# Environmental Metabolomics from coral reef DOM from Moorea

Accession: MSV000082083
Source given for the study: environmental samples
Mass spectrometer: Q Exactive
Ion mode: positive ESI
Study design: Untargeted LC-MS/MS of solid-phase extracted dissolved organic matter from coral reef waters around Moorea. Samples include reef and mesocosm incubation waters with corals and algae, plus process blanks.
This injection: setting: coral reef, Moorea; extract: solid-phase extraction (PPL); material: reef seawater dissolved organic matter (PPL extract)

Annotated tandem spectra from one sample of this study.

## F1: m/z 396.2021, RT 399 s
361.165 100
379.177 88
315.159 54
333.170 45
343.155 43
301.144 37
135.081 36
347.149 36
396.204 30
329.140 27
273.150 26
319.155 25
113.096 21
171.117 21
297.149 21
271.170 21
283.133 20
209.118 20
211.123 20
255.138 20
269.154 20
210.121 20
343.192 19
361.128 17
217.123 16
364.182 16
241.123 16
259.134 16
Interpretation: Ion C20H30NO7+, likely [M+NH4]+ of C20H26O7; structure open.
Fragment ions: 396.204 = C20H30NO7+ (precursor); 379.177 = C20H27O7+; 361.165 = C20H25O6+; 347.149 = C19H23O6+; 343.155 = C20H23O5+; 333.170 = C19H25O5+; 329.140 = C19H21O5+; 319.155 = C18H23O5+; 315.159 = C19H23O4+; 301.144 = C18H21O4+; 297.149 = C19H21O3+; 283.133 = C18H19O3+; 273.150 = C17H21O3+; 271.170 = C18H23O2+; 269.154 = C18H21O2+; 259.134 = C16H19O3+; 255.138 = C17H19O2+; 217.123 = C14H17O2+; 209.118 = C12H17O3+; 171.117 = C13H15+; 135.081 = C9H11O+; 113.096 = C7H13O+

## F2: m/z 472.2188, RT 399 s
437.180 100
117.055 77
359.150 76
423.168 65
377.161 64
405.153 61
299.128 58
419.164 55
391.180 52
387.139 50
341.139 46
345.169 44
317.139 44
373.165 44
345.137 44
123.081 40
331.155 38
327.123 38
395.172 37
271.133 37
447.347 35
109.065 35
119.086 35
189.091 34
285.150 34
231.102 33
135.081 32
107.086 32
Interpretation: Ion C22H34NO10+, likely [M+NH4]+ of C22H30O10; structure open.
Fragment ions: 437.180 = C22H29O9+; 405.153 = C21H25O8+; 395.172 = C20H27O8+; 377.161 = C20H25O7+; 373.165 = C21H25O6+; 359.150 = C20H23O6+; 345.169 = C20H25O5+; 341.139 = C20H21O5+; 331.155 = C19H23O5+; 327.123 = C19H19O5+; 231.102 = C14H15O3+; 189.091 = C12H13O2+; 135.081 = C9H11O+; 123.081 = C8H11O+; 119.086 = C9H11+; 117.055 = C5H9O3+; 109.065 = C7H9O+; 107.086 = C8H11+

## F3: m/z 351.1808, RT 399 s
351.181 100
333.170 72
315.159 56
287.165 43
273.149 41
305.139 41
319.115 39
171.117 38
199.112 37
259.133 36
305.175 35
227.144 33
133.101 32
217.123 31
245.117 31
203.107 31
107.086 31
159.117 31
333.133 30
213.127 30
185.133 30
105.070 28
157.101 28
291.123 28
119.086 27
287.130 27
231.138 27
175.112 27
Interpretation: Ion C19H27O6+, likely [M+H]+ of C19H26O6; structure open.
Fragment ions: 351.181 = C19H27O6+ (precursor); 333.170 = C19H25O5+; 315.159 = C19H23O4+; 305.175 = C18H25O4+; 305.139 = C17H21O5+; 291.123 = C16H19O5+; 287.165 = C18H23O3+; 273.149 = C17H21O3+; 259.133 = C16H19O3+; 245.117 = C15H17O3+; 231.138 = C15H19O2+; 227.144 = C16H19O+; 217.123 = C14H17O2+; 213.127 = C15H17O+; 203.107 = C13H15O2+; 199.112 = C14H15O+; 185.133 = C14H17+; 175.112 = C12H15O+; 171.117 = C13H15+; 159.117 = C12H15+; 157.101 = C12H13+; 133.101 = C10H13+; 119.086 = C9H11+; 107.086 = C8H11+; 105.070 = C8H9+

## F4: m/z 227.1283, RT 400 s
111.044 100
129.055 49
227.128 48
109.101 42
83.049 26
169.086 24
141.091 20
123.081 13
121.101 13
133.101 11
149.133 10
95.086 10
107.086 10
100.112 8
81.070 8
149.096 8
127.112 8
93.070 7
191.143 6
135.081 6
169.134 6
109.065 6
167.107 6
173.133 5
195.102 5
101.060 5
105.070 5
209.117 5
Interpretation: Composition C12H19O4+; not identified further.
Fragment ions: 227.128 = C12H19O4+ (precursor); 209.117 = C12H17O3+; 195.102 = C11H15O3+; 169.086 = C9H13O3+; 167.107 = C10H15O2+; 149.133 = C11H17+; 149.096 = C10H13O+; 141.091 = C8H13O2+; 135.081 = C9H11O+; 133.101 = C10H13+; 129.055 = C6H9O3+; 127.112 = C8H15O+; 123.081 = C8H11O+; 121.101 = C9H13+; 111.044 = C6H7O2+; 109.101 = C8H13+; 109.065 = C7H9O+; 107.086 = C8H11+; 105.070 = C8H9+; 101.060 = C5H9O2+; 95.086 = C7H11+; 93.070 = C7H9+; 83.049 = C5H7O+; 81.070 = C6H9+

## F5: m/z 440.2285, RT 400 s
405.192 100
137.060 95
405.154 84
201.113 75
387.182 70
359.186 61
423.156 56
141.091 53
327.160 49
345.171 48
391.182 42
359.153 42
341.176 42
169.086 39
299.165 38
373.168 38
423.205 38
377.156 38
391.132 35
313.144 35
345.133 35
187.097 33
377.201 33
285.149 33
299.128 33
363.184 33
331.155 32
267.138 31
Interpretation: Ion C22H34NO8+, likely [M+NH4]+ of C22H30O8; structure open.
Fragment ions: 405.192 = C22H29O7+; 387.182 = C22H27O6+; 359.186 = C21H27O5+; 345.171 = C20H25O5+; 345.133 = C19H21O6+; 341.176 = C21H25O4+; 331.155 = C19H23O5+; 327.160 = C20H23O4+; 313.144 = C19H21O4+; 299.165 = C19H23O3+; 201.113 = C10H17O4+; 187.097 = C9H15O4+; 169.086 = C9H13O3+; 141.091 = C8H13O2+; 137.060 = C8H9O2+

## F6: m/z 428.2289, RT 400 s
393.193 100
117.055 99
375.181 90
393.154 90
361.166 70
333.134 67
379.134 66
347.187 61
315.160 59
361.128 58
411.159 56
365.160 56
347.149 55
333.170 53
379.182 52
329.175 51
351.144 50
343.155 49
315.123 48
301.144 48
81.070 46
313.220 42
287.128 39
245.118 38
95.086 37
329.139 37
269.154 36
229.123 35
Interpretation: Ion C21H34NO8+, likely [M+NH4]+ of C21H30O8; structure open.
Fragment ions: 393.193 = C21H29O7+; 375.181 = C21H27O6+; 365.160 = C19H25O7+; 361.166 = C20H25O6+; 351.144 = C18H23O7+; 347.187 = C20H27O5+; 347.149 = C19H23O6+; 343.155 = C20H23O5+; 333.170 = C19H25O5+; 333.134 = C18H21O6+; 329.175 = C20H25O4+; 329.139 = C19H21O5+; 315.160 = C19H23O4+; 315.123 = C18H19O5+; 301.144 = C18H21O4+; 269.154 = C18H21O2+; 229.123 = C15H17O2+; 117.055 = C5H9O3+; 95.086 = C7H11+; 81.070 = C6H9+

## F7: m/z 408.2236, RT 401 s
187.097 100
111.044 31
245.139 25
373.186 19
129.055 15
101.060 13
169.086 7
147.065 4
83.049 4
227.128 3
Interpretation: Ion C18H34NO9+, likely [M+NH4]+ of C18H30O9; structure open. Class: Carboxylic acids and derivatives.
Structure candidates for C18H30O9 [M+NH4]+, most likely first: CC(COC(=O)CCCCC(=O)O)OCC(C)OC(=O)CCCCC(=O)O 19%; CC(COCC(C)OC(=O)CCCCC(=O)O)OC(=O)CCCCC(=O)O (in silico) 8%; something else 73%
Fragment ions: 373.186 = C18H29O8+; 245.139 = C12H21O5+; 187.097 = C9H15O4+; 169.086 = C9H13O3+; 147.065 = C6H11O4+; 129.055 = C6H9O3+; 111.044 = C6H7O2+; 101.060 = C5H9O2+

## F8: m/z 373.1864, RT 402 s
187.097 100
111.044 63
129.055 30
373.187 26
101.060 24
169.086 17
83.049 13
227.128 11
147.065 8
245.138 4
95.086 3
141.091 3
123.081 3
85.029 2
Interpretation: Composition C18H29O8+; not identified further.
Fragment ions: 373.187 = C18H29O8+ (precursor); 227.128 = C12H19O4+; 187.097 = C9H15O4+; 169.086 = C9H13O3+; 147.065 = C6H11O4+; 129.055 = C6H9O3+; 111.044 = C6H7O2+; 101.060 = C5H9O2+; 83.049 = C5H7O+

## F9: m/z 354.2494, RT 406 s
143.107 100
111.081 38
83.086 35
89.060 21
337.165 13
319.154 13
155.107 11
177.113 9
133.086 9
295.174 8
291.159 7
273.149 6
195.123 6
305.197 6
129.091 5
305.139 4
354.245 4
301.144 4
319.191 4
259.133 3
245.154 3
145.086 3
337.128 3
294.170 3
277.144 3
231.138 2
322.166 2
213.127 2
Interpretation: Ion C16H36NO7+, likely [M+NH4]+ of C16H32O7; structure open.
Fragment ions: 305.197 = C15H29O6+; 195.123 = C8H19O5+; 177.113 = C8H17O4+; 155.107 = C9H15O2+; 143.107 = C8H15O2+; 133.086 = C6H13O3+; 129.091 = C7H13O2+; 111.081 = C7H11O+; 89.060 = C4H9O2+; 83.086 = C6H11+

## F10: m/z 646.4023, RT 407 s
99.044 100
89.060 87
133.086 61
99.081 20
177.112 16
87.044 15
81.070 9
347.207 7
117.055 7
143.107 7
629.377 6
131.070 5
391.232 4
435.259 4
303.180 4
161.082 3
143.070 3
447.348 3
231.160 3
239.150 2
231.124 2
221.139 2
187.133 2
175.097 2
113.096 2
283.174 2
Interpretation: Ion C29H60NO14+, likely [M+NH4]+ of C29H56O14; structure open. Class: Carboxylic acids and derivatives.
Structure candidates for C29H56O14 [M+NH4]+, most likely first: C#CCOCCOCCOCCOCCOCCOCCOCCOCCOCCOCCOCCOCCOCCO 21%; something else 79%
Fragment ions: 629.377 = C29H57O14+; 347.207 = C17H31O7+; 303.180 = C15H27O6+; 177.112 = C8H17O4+; 143.107 = C8H15O2+; 133.086 = C6H13O3+; 131.070 = C6H11O3+; 117.055 = C5H9O3+; 99.081 = C6H11O+; 99.044 = C5H7O2+; 89.060 = C4H9O2+; 87.044 = C4H7O2+; 81.070 = C6H9+

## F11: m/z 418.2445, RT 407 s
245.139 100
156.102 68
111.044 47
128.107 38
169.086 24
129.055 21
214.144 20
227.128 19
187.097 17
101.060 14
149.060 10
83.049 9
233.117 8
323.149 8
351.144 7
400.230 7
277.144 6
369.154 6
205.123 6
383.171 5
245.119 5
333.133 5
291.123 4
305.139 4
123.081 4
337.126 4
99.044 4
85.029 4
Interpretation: Ion C20H36NO8+, likely [M+H]+ of C20H35NO8; structure open.
Fragment ions: 323.149 = C17H23O6+; 305.139 = C17H21O5+; 245.139 = C12H21O5+; 227.128 = C12H19O4+; 214.144 = C11H20NO3+; 205.123 = C13H17O2+; 187.097 = C9H15O4+; 169.086 = C9H13O3+; 156.102 = C8H14NO2+; 149.060 = C9H9O2+; 129.055 = C6H9O3+; 128.107 = C7H14NO+; 123.081 = C8H11O+; 111.044 = C6H7O2+; 101.060 = C5H9O2+; 99.044 = C5H7O2+; 83.049 = C5H7O+

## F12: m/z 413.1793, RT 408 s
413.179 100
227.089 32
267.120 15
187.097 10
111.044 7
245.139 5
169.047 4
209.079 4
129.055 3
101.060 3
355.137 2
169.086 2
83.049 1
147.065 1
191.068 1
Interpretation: Ion C18H30NaO9+, likely [M+Na]+ of C18H30O9; structure open.
Fragment ions: 413.179 = C18H30NaO9+ (precursor); 355.137 = C15H24NaO8+; 267.120 = C12H20NaO5+; 245.139 = C12H21O5+; 227.089 = C9H16NaO5+; 209.079 = C9H14NaO4+; 187.097 = C9H15O4+; 169.086 = C9H13O3+; 169.047 = C6H10NaO4+; 129.055 = C6H9O3+; 111.044 = C6H7O2+; 101.060 = C5H9O2+

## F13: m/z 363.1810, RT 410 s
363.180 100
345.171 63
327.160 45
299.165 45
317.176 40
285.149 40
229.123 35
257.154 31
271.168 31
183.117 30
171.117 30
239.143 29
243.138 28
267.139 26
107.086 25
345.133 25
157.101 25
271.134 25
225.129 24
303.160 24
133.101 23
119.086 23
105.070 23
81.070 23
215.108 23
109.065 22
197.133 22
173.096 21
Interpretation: Composition C20H27O6+; not identified further.
Fragment ions: 363.180 = C20H27O6+ (precursor); 345.171 = C20H25O5+; 327.160 = C20H23O4+; 317.176 = C19H25O4+; 303.160 = C18H23O4+; 299.165 = C19H23O3+; 285.149 = C18H21O3+; 271.134 = C17H19O3+; 267.139 = C18H19O2+; 257.154 = C17H21O2+; 243.138 = C16H19O2+; 239.143 = C17H19O+; 229.123 = C15H17O2+; 225.129 = C16H17O+; 197.133 = C15H17+; 183.117 = C14H15+; 173.096 = C12H13O+; 171.117 = C13H15+; 157.101 = C12H13+; 133.101 = C10H13+; 119.086 = C9H11+; 109.065 = C7H9O+; 107.086 = C8H11+; 105.070 = C8H9+; 81.070 = C6H9+

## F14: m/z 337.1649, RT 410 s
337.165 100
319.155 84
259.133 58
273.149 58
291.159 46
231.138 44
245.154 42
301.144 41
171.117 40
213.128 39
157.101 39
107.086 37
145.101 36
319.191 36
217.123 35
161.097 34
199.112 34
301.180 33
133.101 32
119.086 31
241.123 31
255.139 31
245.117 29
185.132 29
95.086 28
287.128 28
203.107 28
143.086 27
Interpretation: Composition C18H25O6+; not identified further.
Fragment ions: 337.165 = C18H25O6+ (precursor); 319.155 = C18H23O5+; 301.144 = C18H21O4+; 291.159 = C17H23O4+; 287.128 = C17H19O4+; 273.149 = C17H21O3+; 259.133 = C16H19O3+; 255.139 = C17H19O2+; 245.154 = C16H21O2+; 245.117 = C15H17O3+; 241.123 = C16H17O2+; 231.138 = C15H19O2+; 217.123 = C14H17O2+; 213.128 = C15H17O+; 203.107 = C13H15O2+; 199.112 = C14H15O+; 185.132 = C14H17+; 171.117 = C13H15+; 161.097 = C11H13O+; 157.101 = C12H13+; 145.101 = C11H13+; 143.086 = C11H11+; 133.101 = C10H13+; 119.086 = C9H11+; 107.086 = C8H11+; 95.086 = C7H11+

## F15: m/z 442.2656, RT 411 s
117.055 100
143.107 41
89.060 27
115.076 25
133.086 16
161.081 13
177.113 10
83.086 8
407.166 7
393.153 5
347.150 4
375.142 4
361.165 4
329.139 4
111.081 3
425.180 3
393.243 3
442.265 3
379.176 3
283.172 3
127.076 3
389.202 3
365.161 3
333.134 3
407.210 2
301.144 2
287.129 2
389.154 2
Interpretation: Ion C19H40NO10+, likely [M+NH4]+ of C19H36O10; structure open.
Fragment ions: 442.265 = C19H40NO10+ (precursor); 177.113 = C8H17O4+; 161.081 = C7H13O4+; 143.107 = C8H15O2+; 133.086 = C6H13O3+; 117.055 = C5H9O3+; 115.076 = C6H11O2+; 89.060 = C4H9O2+; 83.086 = C6H11+

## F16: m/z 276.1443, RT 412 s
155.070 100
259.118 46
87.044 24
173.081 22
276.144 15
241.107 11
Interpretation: Composition C12H22NO6+; not identified further.
Fragment ions: 276.144 = C12H22NO6+ (precursor); 259.118 = C12H19O6+; 241.107 = C12H17O5+; 173.081 = C8H13O4+; 155.070 = C8H11O3+; 87.044 = C4H7O2+

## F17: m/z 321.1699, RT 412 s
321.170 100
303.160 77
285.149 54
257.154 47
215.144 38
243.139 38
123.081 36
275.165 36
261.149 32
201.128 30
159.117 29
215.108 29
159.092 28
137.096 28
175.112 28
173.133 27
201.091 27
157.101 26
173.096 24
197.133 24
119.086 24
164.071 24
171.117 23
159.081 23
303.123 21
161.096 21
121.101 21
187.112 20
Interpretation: Composition C18H25O5+; not identified further.
Fragment ions: 321.170 = C18H25O5+ (precursor); 303.160 = C18H23O4+; 285.149 = C18H21O3+; 275.165 = C17H23O3+; 261.149 = C16H21O3+; 257.154 = C17H21O2+; 243.139 = C16H19O2+; 215.144 = C15H19O+; 201.128 = C14H17O+; 201.091 = C13H13O2+; 197.133 = C15H17+; 187.112 = C13H15O+; 175.112 = C12H15O+; 173.133 = C13H17+; 173.096 = C12H13O+; 171.117 = C13H15+; 161.096 = C11H13O+; 159.117 = C12H15+; 159.081 = C11H11O+; 157.101 = C12H13+; 137.096 = C9H13O+; 123.081 = C8H11O+; 121.101 = C9H13+; 119.086 = C9H11+

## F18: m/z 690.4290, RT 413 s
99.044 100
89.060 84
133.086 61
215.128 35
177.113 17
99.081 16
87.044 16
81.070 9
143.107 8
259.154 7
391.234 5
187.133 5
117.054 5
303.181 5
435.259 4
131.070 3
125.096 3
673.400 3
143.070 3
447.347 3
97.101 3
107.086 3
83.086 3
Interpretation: Ion C31H64NO15+, likely [M+NH4]+ of C31H60O15; structure open. Class: Organooxygen compounds.
Structure candidates for C31H60O15 [M+NH4]+, most likely first: C#CCOCCOCCOCCOCCOCCOCCOCCOCCOCCOCCOCCOCCOCCOCCO 19%; C=CC(=O)OCCOCCOCCOCCOCCOCCOCCOCCOCCOCCOCCOCCOCCOCC 6%; something else 75%
Fragment ions: 303.181 = C15H27O6+; 259.154 = C13H23O5+; 215.128 = C11H19O4+; 187.133 = C10H19O3+; 177.113 = C8H17O4+; 143.107 = C8H15O2+; 133.086 = C6H13O3+; 117.054 = C5H9O3+; 99.081 = C6H11O+; 99.044 = C5H7O2+; 89.060 = C4H9O2+; 87.044 = C4H7O2+; 81.070 = C6H9+

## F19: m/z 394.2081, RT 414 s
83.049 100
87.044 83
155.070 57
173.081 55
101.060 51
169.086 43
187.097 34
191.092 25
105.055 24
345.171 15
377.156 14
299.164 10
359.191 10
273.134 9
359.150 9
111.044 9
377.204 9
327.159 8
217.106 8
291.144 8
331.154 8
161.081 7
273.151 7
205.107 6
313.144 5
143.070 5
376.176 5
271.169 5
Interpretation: Ion C17H32NO9+, likely [M+NH4]+ of C17H28O9; structure open. Class: Carboxylic acids and derivatives.
Structure candidates for C17H28O9 [M+NH4]+, most likely first: CCC(O)CC(=O)OC(C)CC(=O)OC(C)CC(=O)OC(C)CC(=O)O (in silico) 9%; COC(=O)CC(C)OC(=O)CC(C)OC(=O)CC(C)OC(=O)CC(C)O (in silico) 3%; something else 88%
Fragment ions: 291.144 = C13H23O7+; 273.134 = C13H21O6+; 205.107 = C9H17O5+; 191.092 = C8H15O5+; 187.097 = C9H15O4+; 173.081 = C8H13O4+; 169.086 = C9H13O3+; 161.081 = C7H13O4+; 155.070 = C8H11O3+; 143.070 = C7H11O3+; 111.044 = C6H7O2+; 105.055 = C4H9O3+; 101.060 = C5H9O2+; 87.044 = C4H7O2+; 83.049 = C5H7O+

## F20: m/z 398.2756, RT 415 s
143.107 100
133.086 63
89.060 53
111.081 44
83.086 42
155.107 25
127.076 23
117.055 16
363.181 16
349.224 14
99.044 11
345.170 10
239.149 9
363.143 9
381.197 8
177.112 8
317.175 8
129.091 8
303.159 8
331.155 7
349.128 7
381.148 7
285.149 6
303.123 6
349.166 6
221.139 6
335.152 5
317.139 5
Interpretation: Ion C18H40NO8+, likely [M+NH4]+ of C18H36O8; structure open.
Fragment ions: 349.224 = C17H33O7+; 239.149 = C10H23O6+; 221.139 = C10H21O5+; 177.112 = C8H17O4+; 155.107 = C9H15O2+; 143.107 = C8H15O2+; 133.086 = C6H13O3+; 129.091 = C7H13O2+; 127.076 = C7H11O2+; 117.055 = C5H9O3+; 111.081 = C7H11O+; 99.044 = C5H7O2+; 89.060 = C4H9O2+; 83.086 = C6H11+

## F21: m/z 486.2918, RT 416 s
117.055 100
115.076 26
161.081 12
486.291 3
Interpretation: Ion C21H44NO11+, likely [M+NH4]+ of C21H40O11; structure open. Class: Carboxylic acids and derivatives.
Structure candidates, most likely first: C=COCCOCCOCCOCCOCCOCCOCCOCCOCC(=O)OC as [M+NH4]+ 50%; COC(=O)COCCOCCOCCOCCOCCOCCOCCOCCOCCN as [M+H]+ 5%; something else 45%
Fragment ions: 486.291 = C21H44NO11+ (precursor); 161.081 = C7H13O4+; 117.055 = C5H9O3+; 115.076 = C6H11O2+

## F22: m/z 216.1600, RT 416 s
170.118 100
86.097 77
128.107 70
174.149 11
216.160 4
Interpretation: C11H21NO3, seen as [M+H]+; assigned to Ethyl 3-(N-butylacetamido)propionate, CCCCN(CCC(=O)OCC)C(C)=O. Class: Carboxylic acids and derivatives.
Structure candidates for C11H21NO3 [M+H]+, most likely first: Ethyl 3-(N-butylacetamido)propionate, CCCCN(CCC(=O)OCC)C(C)=O 96%; something else 4%
Fragment ions: 216.160 = C11H22NO3+ (precursor); 174.149 = C9H20NO2+; 170.118 = C9H16NO2+; 128.107 = C7H14NO+ from *CN(CCCC)C(C)=O; 86.097 = C5H12N+
